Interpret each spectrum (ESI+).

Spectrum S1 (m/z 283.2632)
Dominant, > 30 %: 83.0846 [C6H11+] 85.1007 [C6H13+] 97.0999 139.1116 [C9H15O+] 149.1322 [C11H17+] 153.1262 [C10H17O+] 247.2408 [C18H31+] 265.2522 [C18H33O+]. Intermediate, 10–30 %: 81.0696 [C6H9+] 95.0855 [C7H11+] 97.0642 [C6H9O+] 109.1010 [C8H13+] 121.0993 123.1171 [C9H15+] 125.0953 [C8H13O+] 135.1167 [C10H15+] 157.1218 [C9H17O2+] 163.1477 167.1426 [C11H19O+] 177.1635 181.1582 [C12H21O+] 185.1524 [C11H21O2+] 191.1805 195.1742 [C13H23O+] 209.1902 [C14H25O+] 248.2458 266.2561 283.2653 [precursor].
Ion formula C18H35O2+; adduct and structure open. (p = 1.00). RT = 382 s

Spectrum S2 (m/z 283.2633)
Dominant, > 30 %: 83.0844 85.1003 [C6H13+] 95.0846 [C7H11+] 97.0999 139.1106 [C9H15O+] 149.1326 [C11H17+] 153.1270 [C10H17O+] 247.2419 [C18H31+] 265.2530 [C18H33O+]. Intermediate, 10–30 %: 81.0694 [C6H9+] 97.0635 107.0844 [C8H11+] 109.1003 [C8H13+] 111.1166 [C8H15+] 121.1000 125.0953 [C8H13O+] 129.0908 [C7H13O2+] 135.1162 [C10H15+] 143.1072 [C8H15O2+] 163.1474 167.1424 [C11H19O+] 177.1635 181.1596 191.1791 195.1748 [C13H23O+] 248.2475 266.2555 283.2628 [precursor].
Ion formula C18H35O2+; adduct and structure open. (p = 1.00). RT = 383 s

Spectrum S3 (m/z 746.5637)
Dominant, > 30 %: 746.5621 [precursor]. Intermediate, 10–30 %: 89.0586 [C4H9O2+] 133.0858 [C6H13O3+] 729.5378 [C37H77O13+]. Minor, ≤ 10 %: 85.1003 [C6H13+] 87.0439 [C4H7O2+] 107.0703 [C4H11O3+] 112.1194 113.1301 117.0894 127.1468 131.0732 161.1183 177.1113 [C8H17O4+] 183.2134 221.1389 [C10H21O5+] 265.1589 [C19H21O+] 271.2622 [C17H35O2+] 338.1131 398.2187 [C20H32NO7+] 448.2646 497.3118 582.3011 729.4625 730.5320 [C36H76NO13+] 731.5576 743.4163 744.5339.
C37H80NO13+; most likely C37H76O13 as [M+NH4]+. No structure assigned. (p = 0.92). RT = 386 s.
Structure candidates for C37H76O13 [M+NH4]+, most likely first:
- CCCCCCCCCCCCCOCCOCCOCCOCCOCCOCCOCCOCCOCCOCCOCCOCCO (0.34)
- CC(C)CCCCCCCCCCOCCOCCOCCOCCOCCOCCOCCOCCOCCOCCOCCOCCO (0.06)
- other (0.60)

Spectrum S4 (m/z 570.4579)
Dominant, > 30 %: 553.4287 [C29H61O9+] 570.4578 [precursor]. Intermediate, 10–30 %: 89.0590 [C4H9O2+] 133.0856 [C6H13O3+] 177.1117 [C8H17O4+] 554.4333. Minor, ≤ 10 %: 85.1006 [C6H13+] 86.1033 87.0432 [C4H7O2+] 90.0619 111.1163 113.1319 [C8H17+] 125.1296 134.0884 178.1117 195.1267 221.1389 [C10H21O5+] 239.1517 271.2582 309.1868 315.2885 316.2951 353.2151 371.2315 472.2998 555.4361 568.3808 568.4264.
C29H64NO9+; most likely C29H60O9 as [M+NH4]+. No structure assigned. Class: Organooxygen compounds. (p = 0.95). RT = 389 s.
Structure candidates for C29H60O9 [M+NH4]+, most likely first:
- CCCCCCCCCCCCCOCCOCCOCCOCCOCCOCCOCCOCCO (0.33)
- CC(C)CCCCCCCCCCOCCOCCOCCOCCOCCOCCOCCOCCO (0.07)
- other (0.60)

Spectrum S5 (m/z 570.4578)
Dominant, > 30 %: 553.4305 [C29H61O9+] 570.4577 [precursor]. Intermediate, 10–30 %: 89.0584 133.0860 [C6H13O3+] 554.4327. Minor, ≤ 10 %: 85.1003 [C6H13+] 90.0634 99.1163 [C7H15+] 111.1139 113.1316 [C8H17+] 114.1343 125.1346 127.1468 134.0901 177.1120 [C8H17O4+] 221.1433 227.2392 271.2613 [C17H35O2+] 272.2685 283.1774 315.2899 327.2058 371.2286 [C16H35O9+] 372.2335 509.4067 [C27H57O8+] 553.3368 555.4479 567.3420.
C29H64NO9+; most likely C29H60O9 as [M+NH4]+. No structure assigned. Class: Organooxygen compounds. (p = 0.96). RT = 392 s.
Structure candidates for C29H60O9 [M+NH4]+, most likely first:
- CCCCCCCCCCCCCOCCOCCOCCOCCOCCOCCOCCOCCO (0.33)
- CC(C)CCCCCCCCCCOCCOCCOCCOCCOCCOCCOCCOCCO (0.07)
- other (0.60)

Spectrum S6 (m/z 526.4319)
Dominant, > 30 %: 89.0582 509.4059 [C27H57O8+] 526.4318 [precursor]. Intermediate, 10–30 %: 133.0850 177.1118 327.2024 [C14H31O8+] 510.4090. Minor, ≤ 10 %: 85.1002 [C6H13+] 99.1171 [C7H15+] 113.1310 117.0917 125.1298 127.1482 134.0912 183.2124 221.1380 265.1652 271.2645 272.2759 283.1758 315.2921 316.2900 328.2050 465.3858 507.3500 509.3418 510.3560 511.4139.
C27H60NO8+; most likely C27H56O8 as [M+NH4]+. No structure assigned. Class: Organooxygen compounds. (p = 0.91). RT = 392 s.
Structure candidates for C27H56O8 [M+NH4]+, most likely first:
- CCCCCCCCCCCCCOCCOCCOCCOCCOCCOCCOCCO (0.23)
- CC(C)CCCCCCCCCCOCCOCCOCCOCCOCCOCCOCCO (0.16)
- other (0.61)

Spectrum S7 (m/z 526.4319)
Dominant, > 30 %: 89.0586 133.0850 509.4051 [C27H57O8+] 526.4305 [precursor]. Intermediate, 10–30 %: 177.1124 327.2014 [C14H31O8+] 510.4099. Minor, ≤ 10 %: 85.1004 [C6H13+] 87.0439 99.1151 113.1330 [C8H17+] 127.1459 134.0901 178.1177 183.2056 221.1378 239.1464 265.1672 271.2624 283.1520 309.1877 315.2905 465.3831 494.8160 507.3748 509.3172 511.4131 524.3640.
C27H60NO8+; most likely C27H56O8 as [M+NH4]+. No structure assigned. Class: Organooxygen compounds. (p = 0.92). RT = 392 s.
Structure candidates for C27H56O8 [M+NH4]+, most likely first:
- CCCCCCCCCCCCCOCCOCCOCCOCCOCCOCCOCCO (0.23)
- CC(C)CCCCCCCCCCOCCOCCOCCOCCOCCOCCOCCO (0.16)
- other (0.61)

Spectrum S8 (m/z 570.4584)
Dominant, > 30 %: 553.4309 [C29H61O9+] 570.4570 [precursor]. Intermediate, 10–30 %: 89.0587 [C4H9O2+] 133.0857 [C6H13O3+] 554.4338. Minor, ≤ 10 %: 85.1004 [C6H13+] 90.0623 99.1164 [C7H15+] 113.1314 [C8H17+] 117.0899 [C6H13O2+] 125.1352 134.0883 177.1119 [C8H17O4+] 183.2114 221.1360 265.1608 270.3085 271.2624 [C17H35O2+] 315.2841 327.1972 371.2303 372.2305 421.3543 465.3859 509.4110 555.4150 555.4390 567.2937.
C29H64NO9+; most likely C29H60O9 as [M+NH4]+. No structure assigned. Class: Organooxygen compounds. (p = 0.96). RT = 393 s.
Structure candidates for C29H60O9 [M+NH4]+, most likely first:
- CCCCCCCCCCCCCOCCOCCOCCOCCOCCOCCOCCOCCO (0.33)
- CC(C)CCCCCCCCCCOCCOCCOCCOCCOCCOCCOCCOCCO (0.07)
- other (0.60)

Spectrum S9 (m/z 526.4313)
Dominant, > 30 %: 89.0589 133.0856 509.4044 [C27H57O8+] 526.4330. Intermediate, 10–30 %: 177.1130 327.2012 [C14H31O8+] 510.4074. Minor, ≤ 10 %: 85.1009 [C6H13+] 87.0437 99.1147 113.1326 [C8H17+] 117.0898 127.1478 134.0889 183.2107 221.1359 227.2384 239.1493 265.1621 271.2632 272.2708 283.1735 309.1917 315.2882 425.2373 465.3791 [C25H53O7+] 509.2703 511.4082.
C27H60NO8+; most likely C27H56O8 as [M+NH4]+. No structure assigned. Class: Organooxygen compounds. (p = 0.91). RT = 395 s.
Structure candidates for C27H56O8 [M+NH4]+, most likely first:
- CCCCCCCCCCCCCOCCOCCOCCOCCOCCOCCOCCO (0.23)
- CC(C)CCCCCCCCCCOCCOCCOCCOCCOCCOCCOCCO (0.16)
- other (0.61)

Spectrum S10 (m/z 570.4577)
Dominant, > 30 %: 553.4321 [C29H61O9+] 570.4577 [precursor]. Intermediate, 10–30 %: 89.0586 [C4H9O2+] 133.0859 [C6H13O3+] 177.1114 [C8H17O4+] 554.4364. Minor, ≤ 10 %: 85.1000 87.0429 [C4H7O2+] 90.0633 99.1161 [C7H15+] 113.1315 [C8H17+] 117.0906 125.1325 127.1472 141.1630 183.2111 [C13H27+] 221.1374 [C10H21O5+] 265.1670 271.2649 283.1749 315.2894 327.2046 371.1855 371.2284 [C16H35O9+] 372.2310 509.4026 554.3696 555.4385.
C29H64NO9+; most likely C29H60O9 as [M+NH4]+. No structure assigned. Class: Organooxygen compounds. (p = 0.96). RT = 399 s.
Structure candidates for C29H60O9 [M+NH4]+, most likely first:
- CCCCCCCCCCCCCOCCOCCOCCOCCOCCOCCOCCOCCO (0.33)
- CC(C)CCCCCCCCCCOCCOCCOCCOCCOCCOCCOCCOCCO (0.07)
- other (0.60)

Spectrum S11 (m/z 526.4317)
Dominant, > 30 %: 89.0588 509.4046 [C27H57O8+] 526.4311 [precursor]. Intermediate, 10–30 %: 133.0857 177.1117 327.2018 [C14H31O8+] 510.4074. Minor, ≤ 10 %: 85.1009 [C6H13+] 90.0618 99.1160 113.1317 117.0907 127.1471 131.0682 134.0894 183.2099 221.1386 222.1408 227.2359 239.1452 265.1652 271.2631 [C17H35O2+] 283.1784 315.2896 328.2035 421.3530 465.3787 511.4089.
C27H60NO8+; most likely C27H56O8 as [M+NH4]+. No structure assigned. (p = 0.92). RT = 400 s.
Structure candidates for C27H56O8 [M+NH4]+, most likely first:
- CCCCCCCCCCCCCOCCOCCOCCOCCOCCOCCOCCO (0.23)
- CC(C)CCCCCCCCCCOCCOCCOCCOCCOCCOCCOCCO (0.16)
- other (0.61)

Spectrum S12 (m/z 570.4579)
Dominant, > 30 %: 553.4308 [C29H61O9+] 570.4571 [precursor]. Intermediate, 10–30 %: 89.0586 [C4H9O2+] 133.0850 [C6H13O3+] 554.4319. Minor, ≤ 10 %: 85.1004 [C6H13+] 87.0425 99.1171 [C7H15+] 111.1188 113.1308 117.0904 [C6H13O2+] 127.1494 134.0909 141.1632 177.1116 [C8H17O4+] 183.2133 221.1385 [C10H21O5+] 265.1659 270.3116 271.2673 315.2892 371.2253 [C16H35O9+] 372.2322 465.3794 509.4068 [C27H57O8+] 553.3611 555.4366 568.4383.
C29H64NO9+; most likely C29H60O9 as [M+NH4]+. No structure assigned. (p = 0.97). RT = 400 s.
Structure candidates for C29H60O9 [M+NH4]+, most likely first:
- CCCCCCCCCCCCCOCCOCCOCCOCCOCCOCCOCCOCCO (0.33)
- CC(C)CCCCCCCCCCOCCOCCOCCOCCOCCOCCOCCOCCO (0.07)
- other (0.60)

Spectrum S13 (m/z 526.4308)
Dominant, > 30 %: 509.4051 [C27H57O8+] 510.4101 526.4317 [precursor]. Intermediate, 10–30 %: 89.0590 133.0855 177.1118 327.2020 [C14H31O8+]. Minor, ≤ 10 %: 85.0994 90.0618 99.1162 [C7H15+] 111.1154 113.1320 117.0907 127.1488 178.1156 183.2108 [C13H27+] 221.1361 239.1524 271.2621 [C17H35O2+] 283.1752 315.2909 316.2943 328.2113 421.3542 465.3794 509.3438 511.4113 524.4105.
C27H60NO8+; most likely C27H56O8 as [M+NH4]+. No structure assigned. Class: Organooxygen compounds. (p = 0.92). RT = 400 s.
Structure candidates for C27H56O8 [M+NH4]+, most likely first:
- CCCCCCCCCCCCCOCCOCCOCCOCCOCCOCCOCCO (0.23)
- CC(C)CCCCCCCCCCOCCOCCOCCOCCOCCOCCOCCO (0.16)
- other (0.61)

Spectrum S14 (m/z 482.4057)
Dominant, > 30 %: 465.3790 [C25H53O7+] 482.4042 [precursor]. Intermediate, 10–30 %: 89.0588 133.0847 177.1120 283.1753 [C12H27O7+] 466.3820. Minor, ≤ 10 %: 85.1000 90.0622 111.1171 113.1325 117.0865 127.1460 134.0858 141.1619 183.2101 [C13H27+] 221.1394 239.1527 271.2640 272.2691 284.1799 285.1812 315.2864 417.3359 418.3413 421.3561 422.3552 467.3851.
Ion formula C25H56NO7+; adduct and structure open. Another ion of the same compound would help confirm this. (p = 0.91). RT = 400 s

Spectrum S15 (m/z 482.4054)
Dominant, > 30 %: 465.3795 [C25H53O7+] 482.4048. Intermediate, 10–30 %: 89.0586 133.0853 177.1108 283.1748 [C12H27O7+] 466.3833. Minor, ≤ 10 %: 85.1007 [C6H13+] 90.0637 99.1162 111.1146 113.1316 117.0901 127.1490 134.0894 183.2103 195.1188 196.1203 227.2415 239.1502 271.2628 272.2677 283.1149 284.1785 315.2898 359.3180 417.3323 467.3878.
C25H56NO7+; most likely C25H52O7 as [M+NH4]+. No structure assigned. Class: Organooxygen compounds. (p = 0.90). RT = 401 s.
Structure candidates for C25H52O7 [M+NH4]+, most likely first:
- CCCCCCCCCCCCCOCCOCCOCCOCCOCCOCCO (0.33)
- CC(C)CCCCCCCCCCOCCOCCOCCOCCOCCOCCO (0.15)
- other (0.52)

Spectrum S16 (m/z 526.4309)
Dominant, > 30 %: 89.0585 133.0852 509.4050 [C27H57O8+] 526.4323 [precursor]. Intermediate, 10–30 %: 177.1115 327.2013 [C14H31O8+] 510.4106. Minor, ≤ 10 %: 85.1009 [C6H13+] 87.0424 99.1175 [C7H15+] 111.1131 113.1338 117.0892 127.1500 131.0686 134.0865 178.1135 183.2105 [C13H27+] 221.1396 227.2377 239.1492 271.2649 283.1780 315.2904 328.2040 421.3582 465.3783 511.4142.
C27H60NO8+; most likely C27H56O8 as [M+NH4]+. No structure assigned. Class: Organooxygen compounds. (p = 0.92). RT = 401 s.
Structure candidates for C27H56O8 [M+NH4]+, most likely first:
- CCCCCCCCCCCCCOCCOCCOCCOCCOCCOCCOCCO (0.23)
- CC(C)CCCCCCCCCCOCCOCCOCCOCCOCCOCCOCCO (0.16)
- other (0.61)

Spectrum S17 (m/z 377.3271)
Dominant, > 30 %: 89.0585 133.0853 195.1226 [C8H19O5+] 377.3258 [precursor]. Intermediate, 10–30 %: 85.0996 177.1116 196.1261. Minor, ≤ 10 %: 90.0618 99.1143 107.0708 [C4H11O3+] 111.1174 113.1316 122.1225 125.1336 127.1452 141.1638 149.0571 151.0957 [C6H15O4+] 152.0972 178.1131 183.2098 [C13H27+] 195.0628 197.1259 213.1622 227.2311 228.2351 271.2632 [C17H35O2+] 333.2961.
C21H45O5+; most likely C21H44O5 as [M+H]+. No structure assigned. Class: Organooxygen compounds. (p = 0.98). RT = 402 s.
Structure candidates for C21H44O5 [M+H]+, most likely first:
- 2-[2-[2-(2-tridecoxyethoxy)ethoxy]ethoxy]ethanol, CCCCCCCCCCCCCOCCOCCOCCOCCO (0.43)
- 2-[2-[2-[2-(11-methyldodecoxy)ethoxy]ethoxy]ethoxy]ethanol, CC(C)CCCCCCCCCCOCCOCCOCCOCCO (0.05)
- other (0.52)

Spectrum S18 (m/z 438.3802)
Dominant, > 30 %: 239.1488 [C10H23O6+] 421.3515 [C23H49O6+]. Intermediate, 10–30 %: 89.0588 133.0863 422.3573. Minor, ≤ 10 %: 85.0992 97.0996 99.1139 107.0688 111.1179 113.1307 127.1475 134.0844 151.0968 177.1114 183.2104 184.2163 195.1235 221.1372 240.1521 271.2632 377.3191 421.2978 423.3611 438.3767 [precursor].
C23H52NO6+; most likely C23H48O6 as [M+NH4]+. No structure assigned. (p = 0.97). RT = 402 s.
Structure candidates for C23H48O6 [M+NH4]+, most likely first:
- 2-[2-[2-[2-(2-tridecoxyethoxy)ethoxy]ethoxy]ethoxy]ethanol, CCCCCCCCCCCCCOCCOCCOCCOCCOCCO (0.37)
- CCCCCCCCCCC(C)COCCOCCOCCOCCOCCO (in silico) (0.03)
- other (0.60)

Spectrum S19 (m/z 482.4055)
Dominant, > 30 %: 465.3784 [C25H53O7+] 482.4044 [precursor]. Intermediate, 10–30 %: 89.0585 133.0849 177.1116 283.1752 [C12H27O7+] 466.3816. Minor, ≤ 10 %: 85.1002 [C6H13+] 90.0622 99.1171 111.1154 113.1310 117.0897 125.1325 127.1495 134.0926 178.1189 183.2108 [C13H27+] 195.1197 221.1394 239.1523 271.2632 272.2622 284.1792 315.2889 421.3517 465.2409 467.3839.
C25H56NO7+; most likely C25H52O7 as [M+NH4]+. No structure assigned. Class: Organooxygen compounds. (p = 0.90). RT = 402 s.
Structure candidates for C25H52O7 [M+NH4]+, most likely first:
- CCCCCCCCCCCCCOCCOCCOCCOCCOCCOCCO (0.33)
- CC(C)CCCCCCCCCCOCCOCCOCCOCCOCCOCCO (0.15)
- other (0.52)

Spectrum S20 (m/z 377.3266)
Dominant, > 30 %: 89.0587 133.0853 195.1216 [C8H19O5+] 377.3258 [precursor]. Intermediate, 10–30 %: 85.1003 [C6H13+] 107.0701 [C4H11O3+] 113.1307 177.1136 183.2107 [C13H27+]. Minor, ≤ 10 %: 83.0818 87.0447 90.0605 99.1157 111.1150 121.0667 125.1312 127.1470 134.0872 149.0566 151.0941 178.1147 189.1350 196.1231 216.1462 227.1782 227.2310 271.2622 [C17H35O2+] 333.2941.
C21H45O5+; most likely C21H44O5 as [M+H]+. No structure assigned. Class: Organooxygen compounds. (p = 0.98). RT = 404 s.
Structure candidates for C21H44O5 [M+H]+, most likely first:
- 2-[2-[2-(2-tridecoxyethoxy)ethoxy]ethoxy]ethanol, CCCCCCCCCCCCCOCCOCCOCCOCCO (0.43)
- 2-[2-[2-[2-(11-methyldodecoxy)ethoxy]ethoxy]ethoxy]ethanol, CC(C)CCCCCCCCCCOCCOCCOCCOCCO (0.05)
- other (0.52)

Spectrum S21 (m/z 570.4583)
Dominant, > 30 %: 553.4327 [C29H61O9+] 570.4579. Intermediate, 10–30 %: 89.0594 [C4H9O2+] 133.0852 [C6H13O3+] 554.4345. Minor, ≤ 10 %: 85.1012 [C6H13+] 87.0432 113.1316 [C8H17+] 117.0898 127.1491 134.0895 177.1115 [C8H17O4+] 183.2090 221.1375 [C10H21O5+] 227.2365 239.1491 265.1650 271.2608 283.1772 315.2891 327.2004 371.2286 [C16H35O9+] 372.2314 509.4032 553.3179 555.4377 567.4418 568.4549.
C29H64NO9+; most likely C29H60O9 as [M+NH4]+. No structure assigned. Class: Organooxygen compounds. (p = 0.96). RT = 406 s.
Structure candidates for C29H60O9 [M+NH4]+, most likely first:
- CCCCCCCCCCCCCOCCOCCOCCOCCOCCOCCOCCOCCO (0.33)
- CC(C)CCCCCCCCCCOCCOCCOCCOCCOCCOCCOCCOCCO (0.07)
- other (0.60)

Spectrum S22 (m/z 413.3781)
Dominant, > 30 %: 395.3676 [C29H47+] 413.3784 [precursor]. Intermediate, 10–30 %: 159.1164 [C12H15+] 173.1342. Minor, ≤ 10 %: 81.0689 [C6H9+] 83.0860 [C6H11+] 105.0673 117.0684 119.0855 [C9H11+] 123.1144 135.1194 145.1019 [C11H13+] 157.1020 [C12H13+] 160.1206 161.1306 175.1475 [C13H19+] 185.1360 187.1509 199.1499 201.1607 213.1654 227.1854 241.1962 255.2074 287.2326 313.2835 396.3643 411.3048.
Ion formula C29H49O+; adduct and structure open. Class: Steroids and steroid derivatives. (p = 1.00). RT = 406 s.
Structure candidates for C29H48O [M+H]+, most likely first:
- CC(C)CCCC(C)C1CCC2C3=CC=C4C(C)(C)C(O)CCC4(C)C3CCC21C (0.13)
- CC(C)CCCC(C)C1CCC2C3=CC=C4CCC(O)CCC4(C)C(CCC21C)C3 (0.08)
- CC(C)CCCC(C)(C)C1(C)CCC2C3=CC=C4CC(O)CCC4(C)C3CCC21C (0.04)
- other (0.75)

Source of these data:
Organism or sample type: Homo sapiens
Mass spectrometer: maXis
Material: feces
Data set: Danone fermentation study
